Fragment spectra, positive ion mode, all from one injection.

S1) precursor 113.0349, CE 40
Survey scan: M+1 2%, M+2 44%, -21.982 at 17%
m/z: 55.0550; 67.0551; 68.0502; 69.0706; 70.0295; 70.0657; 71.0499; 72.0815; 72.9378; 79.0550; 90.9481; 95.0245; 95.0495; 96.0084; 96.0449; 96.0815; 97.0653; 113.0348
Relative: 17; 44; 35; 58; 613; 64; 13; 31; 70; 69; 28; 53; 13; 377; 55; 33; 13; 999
Ion C4H5N2O2+, likely [M+H]+ of C4H4N2O2; structure open. Retention time: 146 s.
Structure candidates for C4H4N2O2 [M+H]+, most likely first: Uracil, O=c1cc[nH]c(=O)[nH]1 0.19; not listed 0.81
Fragment ions: 113.0348 = C4H5N2O2+ precursor; 96.0084 = C4H2NO2+ (NH3 lost); 95.0245 = C4H3N2O+ (H2O lost); 70.0295 = C3H4NO+ (HNCO lost)

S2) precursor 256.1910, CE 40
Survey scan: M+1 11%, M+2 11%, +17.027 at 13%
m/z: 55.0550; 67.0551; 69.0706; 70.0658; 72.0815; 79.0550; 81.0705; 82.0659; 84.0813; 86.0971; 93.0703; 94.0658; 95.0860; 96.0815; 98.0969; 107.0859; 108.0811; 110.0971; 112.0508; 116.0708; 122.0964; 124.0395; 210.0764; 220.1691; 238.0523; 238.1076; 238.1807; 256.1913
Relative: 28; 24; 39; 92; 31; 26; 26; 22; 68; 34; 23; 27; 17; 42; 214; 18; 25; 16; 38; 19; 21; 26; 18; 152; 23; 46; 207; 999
Composition C14H26NO3+; not identified further. Retention time: 147 s.
Fragment ions: 256.1913 = C14H26NO3+ precursor; 238.1807 = C14H24NO2+ (H2O lost); 124.0395 = C6H6NO2+; 122.0964 = C8H12N+; 116.0708 = C5H10NO2+; 110.0971 = C7H12N+; 108.0811 = C7H10N+; 107.0859 = C8H11+; 98.0969 = C6H12N+; 96.0815 = C6H10N+; 95.0860 = C7H11+; 94.0658 = C6H8N+; 93.0703 = C7H9+; 86.0971 = C5H12N+; 84.0813 = C5H10N+; 82.0659 = C5H8N+; 81.0705 = C6H9+; 79.0550 = C6H7+; 72.0815 = C4H10N+; 70.0658 = C4H8N+; 69.0706 = C5H9+; 67.0551 = C5H7+; 55.0550 = C4H7+

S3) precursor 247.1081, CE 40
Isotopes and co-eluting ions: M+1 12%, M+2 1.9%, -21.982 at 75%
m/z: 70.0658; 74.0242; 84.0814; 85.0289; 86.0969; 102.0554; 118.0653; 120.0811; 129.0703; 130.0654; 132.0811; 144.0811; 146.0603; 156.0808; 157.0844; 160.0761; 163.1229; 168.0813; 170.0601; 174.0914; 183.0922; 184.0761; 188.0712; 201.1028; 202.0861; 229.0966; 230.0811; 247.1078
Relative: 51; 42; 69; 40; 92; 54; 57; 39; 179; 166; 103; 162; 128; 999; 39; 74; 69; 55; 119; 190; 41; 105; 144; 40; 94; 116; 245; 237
Ion C13H15N2O3+, likely [M+H]+ of C13H14N2O3; structure open. Retention time: 147 s.
Structure candidates for C13H14N2O3 [M+H]+, most likely first: O=C(O)C1Cc2c([nH]c3ccccc23)C(CO)N1 0.43; 2-amino-5-(1H-indol-3-yl)-4-oxopentanoic acid, NC(CC(=O)Cc1c[nH]c2ccccc12)C(=O)O 0.04; not listed 0.53
Fragment ions: 247.1078 = C13H15N2O3+ precursor; 230.0811 = C13H12NO3+ (NH3 lost); 202.0861 = C12H12NO2+ (CH3NO lost); 188.0712 = C11H10NO2+ (C2H5NO lost); 184.0761 = C12H10NO+ (CH5NO2 lost); 183.0922 = C12H11N2+ (CH2O2 + H2O lost); 174.0914 = C11H12NO+ (C2H3NO2 lost); 170.0601 = C11H8NO+ (C2H7NO2 lost); 168.0813 = C12H10N+ (CH5NO3 lost); 163.1229 = C10H15N2+ (C3O3 lost); 160.0761 = C10H10NO+ (C3H5NO2 lost); 156.0808 = C11H10N+ (C2H5NO3 lost); 146.0603 = C9H8NO+; 144.0811 = C10H10N+; 132.0811 = C9H10N+; 130.0654 = C9H8N+; 129.0703 = C10H9+; 118.0653 = C8H8N+; 102.0554 = C4H8NO2+; 84.0814 = C5H10N+; 74.0242 = C2H4NO2+; 70.0658 = C4H8N+

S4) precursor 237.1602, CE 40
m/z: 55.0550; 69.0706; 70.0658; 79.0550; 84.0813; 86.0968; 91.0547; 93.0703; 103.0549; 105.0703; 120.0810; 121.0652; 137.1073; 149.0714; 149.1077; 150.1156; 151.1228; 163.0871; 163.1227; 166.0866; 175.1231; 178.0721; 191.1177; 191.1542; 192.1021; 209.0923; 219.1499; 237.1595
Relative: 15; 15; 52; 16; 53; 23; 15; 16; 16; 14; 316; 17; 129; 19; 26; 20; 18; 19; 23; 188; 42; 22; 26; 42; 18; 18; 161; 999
Composition C13H21N2O2+; not identified further. Retention time: 147 s.
Fragment ions: 237.1595 = C13H21N2O2+ precursor; 219.1499 = C13H19N2O+ (H2O lost); 192.1021 = C11H14NO2+ (C2H7N lost); 191.1542 = C12H19N2+ (CH2O2 lost); 191.1177 = C11H15N2O+ (C2H6O lost); 175.1231 = C11H15N2+ (C2H6O2 lost); 166.0866 = C9H12NO2+ (C4H9N lost); 163.1227 = C10H15N2+ (C3H6O2 lost); 163.0871 = C9H11N2O+ (C4H10O lost); 151.1228 = C9H15N2+ (C4H6O2 lost); 149.1077 = C9H13N2+ (C4H8O2 lost); 149.0714 = C8H9N2O+ (C5H12O lost); 137.1073 = C8H13N2+; 121.0652 = C8H9O+; 120.0810 = C8H10N+; 105.0703 = C8H9+; 103.0549 = C8H7+; 93.0703 = C7H9+; 91.0547 = C7H7+; 86.0968 = C5H12N+; 84.0813 = C5H10N+; 79.0550 = C6H7+; 70.0658 = C4H8N+; 69.0706 = C5H9+; 55.0550 = C4H7+

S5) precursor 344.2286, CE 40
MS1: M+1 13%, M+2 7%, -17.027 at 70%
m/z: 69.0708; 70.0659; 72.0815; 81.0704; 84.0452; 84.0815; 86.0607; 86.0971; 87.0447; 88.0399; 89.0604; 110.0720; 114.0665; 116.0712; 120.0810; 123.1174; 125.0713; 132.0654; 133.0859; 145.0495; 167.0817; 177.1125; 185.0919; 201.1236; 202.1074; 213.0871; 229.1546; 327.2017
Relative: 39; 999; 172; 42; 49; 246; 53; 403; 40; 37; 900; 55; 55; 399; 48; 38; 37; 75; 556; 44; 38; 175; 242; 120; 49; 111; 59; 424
Composition C14H34NO8+; not identified further. Retention time: 148 s.
Fragment ions: 327.2017 = C14H31O8+ (NH3 lost); 177.1125 = C8H17O4+; 145.0495 = C6H9O4+; 133.0859 = C6H13O3+; 89.0604 = C4H9O2+; 81.0704 = C6H9+

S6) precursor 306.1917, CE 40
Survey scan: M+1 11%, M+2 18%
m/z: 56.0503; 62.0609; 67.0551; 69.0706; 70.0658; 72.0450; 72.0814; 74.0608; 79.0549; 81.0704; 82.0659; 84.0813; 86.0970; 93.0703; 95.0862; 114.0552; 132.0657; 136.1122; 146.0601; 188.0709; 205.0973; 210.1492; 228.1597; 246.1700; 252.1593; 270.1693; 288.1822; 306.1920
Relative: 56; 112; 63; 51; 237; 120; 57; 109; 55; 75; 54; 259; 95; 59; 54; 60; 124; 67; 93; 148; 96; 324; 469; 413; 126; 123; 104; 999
Ion C14H28NO6+, likely [M+H]+ of C14H27NO6; structure open. Retention time: 148 s.
Fragment ions: 306.1920 = C14H28NO6+ precursor; 288.1822 = C14H26NO5+ (H2O lost); 252.1593 = C14H22NO3+ (3 H2O lost); 246.1700 = C12H24NO4+ (C2H4O2 lost); 228.1597 = C12H22NO3+ (C2H6O3 lost); 210.1492 = C12H20NO2+ (C2H8O4 lost); 146.0601 = C9H8NO+; 136.1122 = C9H14N+; 132.0657 = C5H10NO3+; 114.0552 = C5H8NO2+; 95.0862 = C7H11+; 93.0703 = C7H9+; 86.0970 = C5H12N+; 84.0813 = C5H10N+; 82.0659 = C5H8N+; 81.0704 = C6H9+; 79.0549 = C6H7+; 74.0608 = C3H8NO+; 72.0814 = C4H10N+; 72.0450 = C3H6NO+; 70.0658 = C4H8N+; 69.0706 = C5H9+; 67.0551 = C5H7+; 62.0609 = C2H8NO+; 56.0503 = C3H6N+

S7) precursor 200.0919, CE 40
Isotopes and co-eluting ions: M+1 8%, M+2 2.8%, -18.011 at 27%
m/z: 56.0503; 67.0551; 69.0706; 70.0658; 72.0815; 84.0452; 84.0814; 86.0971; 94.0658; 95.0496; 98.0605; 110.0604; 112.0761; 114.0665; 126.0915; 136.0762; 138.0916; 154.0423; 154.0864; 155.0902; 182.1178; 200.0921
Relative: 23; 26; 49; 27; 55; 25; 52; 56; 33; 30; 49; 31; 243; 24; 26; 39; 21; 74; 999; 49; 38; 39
Composition C9H14NO4+; not identified further. Retention time: 149 s.
Structure candidates for C9H13NO4 [M+H]+, most likely first: 1-(2-oxopropanoyl)piperidine-2-carboxylic acid, CC(=O)C(=O)N1CCCCC1C(=O)O 0.17; 3-hydroxy-2-(pent-4-ynoylamino)butanoic acid, C#CCCC(=O)NC(C(=O)O)C(C)O 0.05; C#CCCCC(=O)NC(CO)C(=O)O (in silico) 0.03; not listed 0.75
Fragment ions: 200.0921 = C9H14NO4+ precursor; 154.0864 = C8H12NO2+ (CH2O2 lost); 112.0761 = C6H10NO+ (C3H4O3 lost); 98.0605 = C5H8NO+; 86.0971 = C5H12N+; 84.0814 = C5H10N+; 72.0815 = C4H10N+; 69.0706 = C5H9+

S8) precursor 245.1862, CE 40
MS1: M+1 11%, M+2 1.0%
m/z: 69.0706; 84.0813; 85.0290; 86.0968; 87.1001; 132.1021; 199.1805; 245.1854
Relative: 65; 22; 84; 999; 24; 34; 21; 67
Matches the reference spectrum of Leucylleucine. Formula C12H24N2O3, ion [M+H]+, structure CC(C)CC(N)C(=O)NC(CC(C)C)C(=O)O. The isomer H-Leu-Ile-OH (CCC(C)C(NC(=O)C(N)CC(C)C)C(=O)O) fits about as well. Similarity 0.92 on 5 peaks. Retention time: 151 s.
Fragment ions: 245.1854 = C12H25N2O3+ precursor; 199.1805 = C11H23N2O+ (CH2O2 lost); 132.1021 = C6H14NO2+; 86.0968 = C5H12N+; 84.0813 = C5H10N+

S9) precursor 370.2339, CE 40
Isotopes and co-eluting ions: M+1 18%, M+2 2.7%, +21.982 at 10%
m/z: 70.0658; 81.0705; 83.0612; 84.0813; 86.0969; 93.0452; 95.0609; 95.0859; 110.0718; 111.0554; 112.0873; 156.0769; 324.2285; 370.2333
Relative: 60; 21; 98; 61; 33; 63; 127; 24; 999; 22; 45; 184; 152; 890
Best ion formula, uncertain: C18H32N3O5+. Class: Carboxylic acids and derivatives. Retention time: 151 s.
Fragment ions: 370.2333 = C18H32N3O5+ precursor; 324.2285 = C17H30N3O3+ (CH2O2 lost); 156.0769 = C6H10N3O2+; 112.0873 = C5H10N3+; 110.0718 = C5H8N3+; 95.0609 = C5H7N2+; 93.0452 = C5H5N2+; 84.0813 = C5H10N+; 83.0612 = C4H7N2+; 70.0658 = C4H8N+

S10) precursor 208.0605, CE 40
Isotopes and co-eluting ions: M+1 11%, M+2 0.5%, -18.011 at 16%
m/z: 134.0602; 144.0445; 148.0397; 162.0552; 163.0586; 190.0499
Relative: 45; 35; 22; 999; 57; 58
Ion C10H10NO4+, likely [M+H]+ of C10H9NO4; structure open. Retention time: 152 s.
Structure candidates for C10H9NO4 [M+H]+, most likely first: 2-(6-hydroxy-2-oxo-1,3-dihydroindol-3-yl)acetic acid, O=C(O)CC1C(=O)Nc2cc(O)ccc21 0.08; 2-(7-hydroxy-2-oxo-1,3-dihydroindol-3-yl)acetic acid, O=C(O)CC1C(=O)Nc2c(O)cccc21 0.07; 2-(5-hydroxy-2-oxo-1,3-dihydroindol-3-yl)acetic acid, O=C(O)CC1C(=O)Nc2ccc(O)cc21 (in silico) 0.05; not listed 0.80
Fragment ions: 190.0499 = C10H8NO3+ (H2O lost); 162.0552 = C9H8NO2+ (CH2O2 lost); 134.0602 = C8H8NO+ (C2H2O3 lost)

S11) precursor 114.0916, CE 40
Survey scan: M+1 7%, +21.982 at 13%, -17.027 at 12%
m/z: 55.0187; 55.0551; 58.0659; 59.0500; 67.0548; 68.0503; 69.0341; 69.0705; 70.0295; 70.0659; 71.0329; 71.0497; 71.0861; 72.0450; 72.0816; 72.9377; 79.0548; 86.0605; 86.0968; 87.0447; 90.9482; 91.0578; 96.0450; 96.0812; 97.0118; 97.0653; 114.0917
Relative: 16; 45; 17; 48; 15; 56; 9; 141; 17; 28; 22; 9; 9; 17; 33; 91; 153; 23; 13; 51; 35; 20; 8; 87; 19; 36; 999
Composition C6H12NO+; not identified further. Possibly formed in the source. Retention time: 152 s.
Fragment ions: 114.0917 = C6H12NO+ precursor; 97.0653 = C6H9O+ (NH3 lost); 96.0812 = C6H10N+ (H2O lost); 86.0968 = C5H12N+ (CO lost); 86.0605 = C4H8NO+ (C2H4 lost); 79.0548 = C6H7+ (H2O + NH3 lost); 72.0816 = C4H10N+ (C2H2O lost); 72.0450 = C3H6NO+ (C3H6 lost); 71.0861 = C5H11+ (HNCO lost); 71.0497 = C4H7O+ (C2H5N lost); 70.0659 = C4H8N+ (C2H4O lost); 70.0295 = C3H4NO+ (C3H8 lost); 69.0705 = C5H9+ (CH3NO lost); 69.0341 = C4H5O+ (C2H7N lost); 68.0503 = C4H6N+ (C2H6O lost); 67.0548 = C5H7+ (CH5NO lost); 59.0500 = C3H7O+ (C3H5N lost); 58.0659 = C3H8N+ (C3H4O lost); 55.0551 = C4H7+ (C2H5NO lost); 55.0187 = C3H3O+ (C3H9N lost)

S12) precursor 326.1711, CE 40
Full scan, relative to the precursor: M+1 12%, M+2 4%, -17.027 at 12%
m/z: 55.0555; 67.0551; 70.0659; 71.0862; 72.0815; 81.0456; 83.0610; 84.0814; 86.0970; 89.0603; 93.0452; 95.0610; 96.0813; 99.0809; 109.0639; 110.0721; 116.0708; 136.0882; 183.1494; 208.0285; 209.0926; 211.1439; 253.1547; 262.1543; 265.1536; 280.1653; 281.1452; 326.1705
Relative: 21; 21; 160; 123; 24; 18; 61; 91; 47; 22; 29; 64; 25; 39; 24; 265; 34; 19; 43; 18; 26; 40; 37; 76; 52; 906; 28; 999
Best ion formula, uncertain: C15H24N3O5+. Another ion of the same compound would help confirm this. Retention time: 152 s.
Fragment ions: 326.1705 = C15H24N3O5+ precursor; 280.1653 = C14H22N3O3+ (CH2O2 lost); 253.1547 = C13H21N2O3+ (C2H3NO2 lost); 211.1439 = C11H19N2O2+; 183.1494 = C10H19N2O+; 110.0721 = C5H8N3+; 99.0809 = C6H11O+; 95.0610 = C5H7N2+; 86.0970 = C5H12N+; 84.0814 = C5H10N+; 83.0610 = C4H7N2+; 71.0862 = C5H11+; 70.0659 = C4H8N+

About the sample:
Species: Mus musculus
Instrument: ABI Sciex 5600 TripleTOF
Study design: Ovariectomized mice were given irisin or saline, with sham-operated mice as controls, to test effects on bone repair and gut protection. Fecal metabolomics was run on mice.
Preparation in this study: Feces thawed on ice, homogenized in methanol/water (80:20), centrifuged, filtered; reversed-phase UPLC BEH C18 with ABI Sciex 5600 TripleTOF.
Sample: material: Feces; treatment: ovariectomy plus saline injection; sample source: feces; chromatography: Reversed phase; ACQUITY UPLC BEH C18 (100 x 2.1mm,1.7um)
Title: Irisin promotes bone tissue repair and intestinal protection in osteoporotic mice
